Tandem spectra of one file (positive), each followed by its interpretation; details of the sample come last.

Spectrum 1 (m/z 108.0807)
108.0807:100[C7H10N+ precursor] 91.0542:42[C7H7+ loss of NH3] 81.0700:20[C6H9+ loss of HCN] 93.0573:19[C6H7N+•] 80.0497:10[C5H6N+ loss of C2H4] 79.0545:6[C6H7+ loss of CH3N] 53.0390:4[C4H5+ loss of C3H5N] 65.0389:4[C5H5+ loss of C2H5N] 67.0545:3[C5H7+ loss of C2H3N] 71.9297:1
ID: Ion formula C7H10N+; adduct and structure open. Confidence 1.00. tR 116 s.

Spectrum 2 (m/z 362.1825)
362.1826:100[C17H24N5O4+ precursor] 130.0650:98[C9H8N+] 145.0972:26[C6H13N2O2+] 128.0704:25[C6H10NO2+] 142.0976:21[C6H12N3O+] 285.1240:13[C16H17N2O3+ loss of CH7N3O] 171.0762:12[C7H11N2O3+ loss of C10H13N3O] 100.0757:10[C5H10NO+] 188.1020:9[C7H14N3O3+ loss of C10H10N2O] 309.0056:8 344.1710:8[C17H22N5O3+ loss of H2O] 82.0653:8[C5H8N+] 181.9433:7 298.0640:6
ID: Ion C17H24N5O4+, likely [M+H]+ of C17H23N5O4; structure open. Class: Carboxylic acids and derivatives. Confidence 0.91. tR 119 s.

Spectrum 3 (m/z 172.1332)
154.1226:100[C9H16NO+ loss of H2O] 172.1331:38[C9H18NO2+ precursor] 112.0756:31[C6H10NO+ loss of C3H8O] 100.0756:10[C5H10NO+ loss of C4H8O] 84.0809:10[C5H10N+ loss of C4H8O2] 148.9769:9 126.1276:4 55.0546:3 125.9610:2 130.9665:2 82.0652:2
ID: Ion C9H18NO2+, likely [M+H]+ of C9H17NO2; structure open. Confidence 0.88. tR 121 s.

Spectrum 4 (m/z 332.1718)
332.1709:100[C16H22N5O3+ precursor] 130.0650:91[C9H8N+] 158.0923:29[C6H12N3O2+ loss of C10H10N2O] 175.1188:22[C6H15N4O2+ loss of C10H7NO] 70.0653:19[C4H8N+] 273.1221:16[C13H15N5O2+•] 315.1446:15[C16H19N4O3+ loss of NH3] 115.0864:12[C5H11N2O+] 136.0616:11[C5H6N5+ loss of C11H16O3] 116.0704:10[C5H10NO2+] 272.1394:7[C15H18N3O2+ loss of CH4N2O] 173.1281:6[C8H17N2O2+ loss of C8H5N3O] 130.0971:6[C5H12N3O+] 60.0561:5 184.0715:5[C7H10N3O3+ loss of C9H12N2] 112.0864:4[C5H10N3+] 86.0965:4[C5H12N+] 298.1171:4
ID: Ion C16H22N5O3+, likely [M+H]+ of C16H21N5O3; structure open. Class: Carboxylic acids and derivatives. Confidence 0.95. tR 122 s.
Chance of each structure for C16H21N5O3 [M+H]+: 22% N=C(N)NCCCC(NC(=O)Cc1c[nH]c2ccccc12)C(=O)O (in silico) | 78% none of these

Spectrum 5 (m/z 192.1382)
192.1380:100[C12H18NO+ precursor] 86.0601:11[C4H8NO+ loss of C8H10] 107.0854:10[C8H11+ loss of C4H7NO] 128.0191:5 133.0646:4[C9H9O+ loss of C3H9N] 148.1123:3[C10H14N+ loss of C2H4O] 150.0918:1[C9H12NO+ loss of C3H6] 70.9525:1 73.8924:1 58.0655:1[C3H8N+ loss of C9H10O] 177.0776:1
ID: Ion C12H18NO+, likely [M+H]+ of C12H17NO; structure open. Confidence 0.97. tR 125 s.
Chance of each structure for C12H17NO [M+H]+: 16% Phendimetrazine, CC1C(c2ccccc2)OCCN1C | 84% none of these

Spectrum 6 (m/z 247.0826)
187.0503:100[C10H7N2O2+ loss of CH4N2O] 159.0553:60[C9H7N2O+ loss of C2H4N2O2] 247.0818:60[C11H11N4O3+ precursor] 188.0540:46 218.0753:45 230.0754:44 204.0959:42 204.0767:28[C10H10N3O2+ loss of HNCO] 124.0869:28 230.0556:28[C11H8N3O3+ loss of NH3] 161.0710:23[C9H9N2O+ loss of C2H2N2O2] 194.0644:22 176.0817:16[C9H10N3O+ loss of C2HNO2] 85.0285:16[C4H5O2+ loss of C7H6N4O] 133.0759:15[C8H9N2+ loss of C3H2N2O3] 86.0319:11 193.0608:10[C9H9N2O3+ loss of C2H2N2] 217.0714:7[C10H9N4O2+ loss of CH2O]
ID: Ion C11H11N4O3+, likely [M+H]+ of C11H10N4O3; structure open. Confidence 0.94. tR 125 s.
Chance of each structure for C11H10N4O3 [M+H]+: 10% Cc1ccccc1NN=C1C(=O)NC(=O)N=C1O | 8% OC1=NC(=C2CCN=C(O)c3[nH]ccc32)C(O)=N1 | 82% none of these

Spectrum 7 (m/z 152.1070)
152.1068:100[C9H14NO+ precursor] 137.0833:30[C8H11NO+•] 111.0803:29[C7H11O+ loss of C2H3N] 124.1120:16[C8H14N+ loss of CO] 129.0201:11 107.0853:6[C8H11+ loss of CH3NO] 101.0251:5 93.0698:4[C7H9+ loss of C2H5NO] 87.0790:3 106.0041:3 110.0964:2[C7H12N+ loss of C2H2O] 135.0804:2[C9H11O+ loss of NH3] 110.0351:2 147.0312:2 109.0886:2 100.0243:2 119.0359:2 105.0035:2
ID: Ion formula C9H14NO+; adduct and structure open. Confidence 1.00. tR 127 s.

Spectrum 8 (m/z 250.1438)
250.1438:100[C14H20NO3+ precursor] 100.0757:19[C5H10NO+ loss of C9H10O2] 105.0699:5[C8H9+ loss of C6H11NO3] 86.0600:4[C4H8NO+ loss of C10H12O2] 206.1184:3[C12H16NO2+ loss of C2H4O] 204.1384:3[C13H18NO+ loss of CH2O2] 114.0908:2[C6H12NO+ loss of C8H8O2] 51.9470:2
ID: Ion formula C14H20NO3+; adduct and structure open. Confidence 0.99. tR 127 s.

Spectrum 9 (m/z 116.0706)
70.0654:100[C4H8N+ loss of CH2O2] 116.0705:26[C5H10NO2+ precursor] 74.9377:15 92.9481:10 72.0281:8 56.9653:4 71.0607:3 110.9584:3 81.0333:2
ID: Ion formula C5H10NO2+; adduct and structure open. Class: Carboxylic acids and derivatives. May be an in-source fragment. Confidence 0.99. tR 128 s.

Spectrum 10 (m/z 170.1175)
170.1173:100[C9H16NO2+ precursor] 100.0756:25[C5H10NO+ loss of C4H6O] 124.0868:15 152.1068:7[C9H14NO+ loss of H2O] 71.0494:6[C4H7O+ loss of C5H9NO] 126.0912:5[C7H12NO+ loss of C2H4O] 69.0700:4[C5H9+ loss of C4H7NO2] 110.0600:4[C6H8NO+ loss of C3H8O] 124.1119:4[C8H14N+ loss of CH2O2] 95.0853:3[C7H11+ loss of C2H5NO2] 114.0548:3[C5H8NO2+ loss of C4H8] 128.0703:3[C6H10NO2+ loss of C3H6] 138.0548:3 56.0500:2[C3H6N+ loss of C6H10O2] 109.0758:2 72.0447:2[C3H6NO+ loss of C6H10O] 81.0699:2[C6H9+ loss of C3H7NO2] 153.0908:2[C9H13O2+ loss of NH3]
ID: Ion formula C9H16NO2+; adduct and structure open. Confidence 0.98. tR 130 s.
Chance of each structure for C9H15NO2 [M+H]+: 13% N-BOC-3-Pyrroline, CC(C)(C)OC(=O)N1CC=CC1 | 11% N-butanoyl-2-methylbut-2-enamide, CC=C(C)C(=O)NC(=O)CCC | 76% none of these

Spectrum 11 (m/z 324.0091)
202.0848:100[C10H10N4O+•] 324.0086:93[C11H11BrN5O2+ precursor] 245.0914:48[C11H11N5O2+•] 264.9595:28[C8H4BrN5O+•] 306.9818:27[C11H8BrN4O2+ loss of NH3] 294.9825:25[C10H8BrN4O2+ loss of CH3N] 270.9707:15[C7H6BrN5O2+•] 201.0767:11[C10H9N4O+ loss of CH2BrNO] 281.0050:9 244.0824:6[C11H10N5O2+ loss of HBr] 111.0858:6 125.9481:5
ID: Ion C11H11BrN5O2+, likely [M+H]+ of C11H10BrN5O2; structure open. Class: Pyrroloazepines. Confidence 0.98. tR 132 s.
Chance of each structure for C11H10BrN5O2 [M+H]+: 30% 10Z-Hymenialdisine, NC1=NC(=O)C(=C2CCNC(=O)c3[nH]c(Br)cc32)N1 | 19% Nc1nc(O)c(C2=CCNC(=O)c3[nH]cc(Br)c32)[nH]1 | 51% none of these

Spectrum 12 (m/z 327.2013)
89.0597:100[C4H9O2+] 133.0859:50[C6H13O3+ loss of C8H18O5] 177.1119:11[C8H17O4+ loss of C6H14O4] 70.0655:8 203.0874:5 327.2045:5[C14H31O8+ precursor] 223.8750:3 87.0439:3 268.9409:3 82.0869:3
ID: C14H30O8, seen as [M+H]+; assigned to heptaethylene glycol, OCCOCCOCCOCCOCCOCCOCCO. Class: Organooxygen compounds. Confidence 0.96. tR 133 s.
Chance of each structure for C14H30O8 [M+H]+: 96% heptaethylene glycol, OCCOCCOCCOCCOCCOCCOCCO | 4% none of these

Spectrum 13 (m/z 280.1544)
85.0285:100[C4H5O2+ acylcarnitine marker] 280.1539:61[C15H22NO4+ precursor] 60.0812:14[C3H10N+ protonated trimethylamine] 221.0810:11[C12H13O4+ loss of C3H9N] 91.0541:5[C7H7+ benzyl/tropylium] 148.0947:5 144.1018:4[C7H14NO2+ loss of C8H8O2] 147.0913:4
ID: C15H22NO4, seen as [M]+. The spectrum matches Phenylacetyl-carnitine, C[N+](C)(C)CC(CC(=O)O)OC(=O)Cc1ccccc1 (MSI level 2). tR 134 s.

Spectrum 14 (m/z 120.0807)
120.0807:100[C8H10N+ precursor] 103.0541:30[C8H7+ loss of NH3] 102.0218:24 93.0696:8[C7H9+ loss of HCN] 74.0603:7 56.0499:5[C3H6N+ loss of C5H4] 97.0074:4 91.0542:4[C7H7+ loss of CH3N] 92.0494:4[C6H6N+ loss of C2H4] 102.0914:3 79.0061:2 84.0114:2 95.0490:2 60.9509:1
ID: Ion formula C8H10N+; adduct and structure open. May be an in-source fragment. Confidence 1.00. tR 134 s.

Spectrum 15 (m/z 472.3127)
147.0764:100[C5H11N2O3+] 86.0964:98[C5H12N+] 246.1448:94[C10H20N3O4+] 199.1800:64[C11H23N2O+] 227.1752:62[C12H23N2O2+] 72.0809:36[C4H10N+] 130.0499:26[C5H8NO3+] 326.2430:12[C17H32N3O3+ loss of C5H10N2O3] 229.1181:7[C10H17N2O4+] 84.0445:6[C4H6NO+] 129.1024:5[C6H13N2O+] 210.2123:5 70.0655:4[C4H8N+]
ID: Ion C22H42N5O6+, likely [M+H]+ of C22H41N5O6; structure open. Confidence 0.99. tR 135 s.

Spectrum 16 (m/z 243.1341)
86.0965:100[C5H12N+ loss of C6H7NO4] 84.0445:70[C4H6NO+ loss of C7H13NO3] 132.1018:63[C6H14NO2+ loss of C5H5NO2] 197.1283:51[C10H17N2O2+ loss of CH2O2] 243.1336:9[C11H19N2O4+ precursor] 129.0656:7[C5H9N2O2+ loss of C6H10O2] 141.0660:6[C6H9N2O2+ loss of C5H10O2] 225.1228:2 219.9850:2 145.0751:2
ID: Ion C11H19N2O4+, likely [M+H]+ of C11H18N2O4; structure open. Class: Carboxylic acids and derivatives. Confidence 0.83. tR 137 s.
Chance of each structure for C11H18N2O4 [M+H]+: 4% 3-(5-butan-2-yl-3,6-dioxopiperazin-2-yl)propanoic acid, CCC(C)C1NC(=O)C(CCC(=O)O)NC1=O | 4% PyroglutamylIsoleucine, CCC(C)C(NC(=O)C1CCC(=O)N1)C(=O)O | 4% Pyroglutamylleucine, CC(C)CC(NC(=O)C1CCC(=O)N1)C(=O)O | 88% none of these

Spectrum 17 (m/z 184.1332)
184.1329:100[C10H18NO2+ precursor] 72.0810:74[C4H10N+ loss of C6H8O2] 57.0703:13[C4H9+ loss of C6H9NO2] 166.1589:11 58.0656:11[C3H8N+ loss of C7H10O2] 95.0604:6 100.0757:5[C5H10NO+ loss of C5H8O] 142.0865:5[C7H12NO2+ loss of C3H6]
ID: Ion formula C10H18NO2+; adduct and structure open. Confidence 0.99. tR 139 s.

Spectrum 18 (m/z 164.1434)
164.1433:100[C11H18N+ precursor] 105.0698:44[C8H9+ loss of C3H9N] 100.0243:18 118.0349:8 82.0138:2 123.0400:1 146.0313:1 113.9636:1
ID: Ion formula C11H18N+; adduct and structure open. Confidence 0.94. tR 140 s.

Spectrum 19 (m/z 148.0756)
130.0650:100[C9H8N+ loss of H2O] 148.0756:58[C9H10NO+ precursor] 106.0651:16[C7H8N+ loss of C2H2O] 120.0807:8[C8H10N+ loss of CO] 55.0183:7[C3H3O+ loss of C6H7N] 84.0445:6[C4H6NO+ loss of C5H4] 130.0285:4 102.0548:3 89.0420:2
ID: Ion C9H10NO+, likely [M+H]+ of C9H9NO; structure open. Confidence 0.75. tR 141 s.

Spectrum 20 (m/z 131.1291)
72.0810:100[C4H10N+ loss of CH5N3] 60.0560:38 114.1025:29[C5H12N3+ loss of NH3] 131.1291:15[C5H15N4+ precursor] 125.9609:13 71.9296:6 97.0760:6 107.9503:6 89.9398:4 72.9374:2
ID: C5H14N4, seen as [M+H]+; assigned to Agmatine, N=C(N)NCCCCN. Class: Organonitrogen compounds. Confidence 0.93. tR 142 s.
Chance of each structure for C5H14N4 [M+H]+: 93% Agmatine, N=C(N)NCCCCN | 7% none of these

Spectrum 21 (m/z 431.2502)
86.0965:100[C5H12N+] 157.1339:22[C8H17N2O+] 247.1293:21[C10H19N2O5+ loss of C9H16N2O2] 185.1644:16[C10H21N2O+] 213.1594:15[C11H21N2O2+] 185.1285:13[C9H17N2O2+] 72.0810:11[C4H10N+] 219.1338:9[C9H19N2O4+] 215.1400:6 185.0918:5[C8H13N2O3+] 116.0708:4[C5H10NO2+] 70.0652:4 298.1774:4 224.0605:4 338.7982:4 250.7238:4 248.1860:4 87.9069:3
ID: Ion C19H35N4O7+, likely [M+H]+ of C19H34N4O7; structure open. Class: Polypeptides. Confidence 0.97. tR 142 s.

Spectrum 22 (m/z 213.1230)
70.0654:100[C4H8N+ loss of C6H9NO3] 86.0965:38[C5H12N+ loss of C5H5NO3] 116.0705:27[C5H10NO2+ loss of C5H7NO] 72.0811:25[C4H10N+ loss of C6H7NO3] 213.1229:24[C10H17N2O3+ precursor] 185.0707:7 149.0959:7 185.1648:6 107.0855:5[C8H11+ loss of C2H6N2O3] 177.0905:5 155.1774:3 200.9467:2 120.8976:2 58.0657:2 63.9790:2 55.0497:2
ID: Ion C10H17N2O3+, likely [M+H]+ of C10H16N2O3; structure open. Class: Carboxylic acids and derivatives. Confidence 0.97. tR 142 s.
Chance of each structure for C10H16N2O3 [M+H]+: 42% Pro-Pro, O=C(O)C1CCCN1C(=O)C1CCCN1 | 58% none of these

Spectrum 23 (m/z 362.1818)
246.0987:100[C11H12N5O2+ loss of C6H12O2] 362.1822:95[C17H24N5O4+ precursor] 130.0649:90[C9H8N+] 128.0706:28[C6H10NO2+] 217.0726:22[C10H9N4O2+ loss of C7H15NO2] 142.0975:17[C6H12N3O+] 145.0967:14[C6H13N2O2+] 100.0756:12[C5H10NO+] 171.0760:10[C7H11N2O3+ loss of C10H13N3O] 188.1039:9 328.1302:7 82.0653:7[C5H8N+] 285.1241:7[C16H17N2O3+ loss of CH7N3O] 203.0923:7[C10H11N4O+ loss of C7H13NO3] 86.0969:7[C5H12N+] 143.0816:6[C6H11N2O2+] 193.0608:6[C9H9N2O3+ loss of C8H15N3O] 120.0807:6[C8H10N+]
ID: Ion C17H24N5O4+, likely [M+H]+ of C17H23N5O4; structure open. Class: Carboxylic acids and derivatives. Confidence 0.91. tR 144 s.

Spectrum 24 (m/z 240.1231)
240.1227:100[C12H18NO4+ precursor] 194.1174:51[C11H16NO2+ loss of CH2O2] 58.0656:30[C3H8N+ loss of C9H10O4] 152.0703:27[C8H10NO2+ loss of C4H8O2] 184.0605:12[C8H10NO4+ loss of C4H8] 176.1066:9[C11H14NO+ loss of CH2O2 + H2O] 151.0750:8[C9H11O2+ loss of C3H7NO2] 198.0761:8[C9H12NO4+ loss of C3H6] 138.0550:5[C7H8NO2+ loss of C5H10O2] 123.0807:4[C8H11O+ loss of C4H7NO3] 148.1117:4[C10H14N+ loss of C2H4O4] 120.0443:4[C7H6NO+ loss of C5H12O3] 131.0850:3[C10H11+ loss of C2H7NO4] 71.0644:2 78.0031:2 156.0416:2 67.0546:2 51.9231:2
ID: Ion C12H18NO4+, likely [M+H]+ of C12H17NO4; structure open. Class: Carboxylic acids and derivatives. Confidence 0.89. tR 144 s.

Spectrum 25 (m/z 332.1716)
332.1712:100[C16H22N5O3+ precursor] 130.0650:78[C9H8N+] 158.0925:22[C6H12N3O2+ loss of C10H10N2O] 70.0654:19[C4H8N+] 175.1185:18[C6H15N4O2+ loss of C10H7NO] 273.1235:15[C15H17N2O3+ loss of CH5N3] 315.1455:13[C16H19N4O3+ loss of NH3] 115.0867:13[C5H11N2O+] 116.0704:11[C5H10NO2+] 272.1399:10[C15H18N3O2+ loss of CH4N2O] 112.0871:8[C5H10N3+] 314.0875:7 86.0964:5[C5H12N+] 158.0595:5[C10H8NO+ loss of C6H14N4O2] 113.0706:5[C5H9N2O+] 72.0809:5[C4H10N+] 184.0717:5[C7H10N3O3+ loss of C9H12N2] 60.0560:5
ID: Ion C16H22N5O3+, likely [M+H]+ of C16H21N5O3; structure open. Class: Carboxylic acids and derivatives. Confidence 0.96. tR 145 s.
Chance of each structure for C16H21N5O3 [M+H]+: 22% N=C(N)NCCCC(NC(=O)Cc1c[nH]c2ccccc12)C(=O)O (in silico) | 78% none of these

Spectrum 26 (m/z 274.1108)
126.0219:100[C2H8NO3S+ loss of C10H12O] 121.1012:55[C9H13+ loss of C3H7NO4S] 274.1115:32[C12H20NO4S+ precursor] 79.0545:25[C6H7+ loss of C6H13NO4S] 81.0701:17[C6H9+ loss of C6H11NO4S] 123.1165:16[C9H15+ loss of C3H5NO4S] 93.0698:14[C7H9+ loss of C5H11NO4S] 149.0961:13[C10H13O+ loss of C2H7NO3S] 67.0545:12[C5H7+] 86.0965:8[C5H12N+ loss of C7H8O4S] 108.0112:6[C2H6NO2S+ loss of C10H14O2] 70.0290:5[C3H4NO+] 70.0650:3
ID: Tentative composition C12H20NO4S+. Confidence 0.65. tR 146 s.

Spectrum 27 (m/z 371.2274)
89.0597:100[C4H9O2+] 133.0858:44[C6H13O3+] 178.0864:13 177.1124:9[C8H17O4+ loss of C8H18O5] 98.0963:5 211.1805:4 87.0440:4[C4H7O2+] 371.2260:2[C16H35O9+ precursor] 348.0793:2
ID: C16H34O9, seen as [M+H]+; assigned to Octaethylene glycol, OCCOCCOCCOCCOCCOCCOCCOCCO. Class: Organooxygen compounds. Confidence 0.90. tR 148 s.
Chance of each structure for C16H34O9 [M+H]+: 90% Octaethylene glycol, OCCOCCOCCOCCOCCOCCOCCOCCO | 10% none of these

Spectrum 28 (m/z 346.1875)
346.1870:100[C17H24N5O3+ precursor] 130.0650:82[C9H8N+] 84.0808:30[C5H10N+] 176.1068:25[C11H14NO+ loss of C6H10N4O2] 152.1069:19[C9H14NO+ loss of C8H10N4O2] 127.0866:15[C6H11N2O+] 172.1079:13[C7H14N3O2+ loss of C10H10N2O] 261.1593:11[C15H21N2O2+ loss of C2H3N3O] 126.1023:11[C6H12N3+] 329.1608:10[C17H21N4O3+ loss of NH3] 189.1344:10[C7H17N4O2+ loss of C10H7NO] 124.0756:9[C7H10NO+] 150.0912:8[C9H12NO+ loss of C8H12N4O2] 178.1223:7[C11H16NO+ loss of C6H8N4O2] 130.0858:7[C6H12NO2+] 126.0913:7[C7H12NO+] 148.0034:5 144.1130:5[C6H14N3O+]
ID: Tentative composition C17H24N5O3+. Confidence 0.51. tR 148 s.

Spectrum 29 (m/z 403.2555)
86.0965:100[C5H12N+] 143.1178:45[C7H15N2O+] 171.1128:19[C8H15N2O2+] 233.1494:16[C10H21N2O4+ loss of C8H14N2O2] 215.1387:15[C10H19N2O3+ loss of C8H16N2O3] 284.1956:4 187.1435:4 286.1071:4 75.0555:3 239.1739:3 385.2456:3 120.0657:2
ID: Ion C18H35N4O6+, likely [M+H]+ of C18H34N4O6; structure open. Class: Polypeptides. Confidence 0.99. tR 149 s.

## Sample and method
Source given for the study: environmental samples
Instrument: Q Exactive
Study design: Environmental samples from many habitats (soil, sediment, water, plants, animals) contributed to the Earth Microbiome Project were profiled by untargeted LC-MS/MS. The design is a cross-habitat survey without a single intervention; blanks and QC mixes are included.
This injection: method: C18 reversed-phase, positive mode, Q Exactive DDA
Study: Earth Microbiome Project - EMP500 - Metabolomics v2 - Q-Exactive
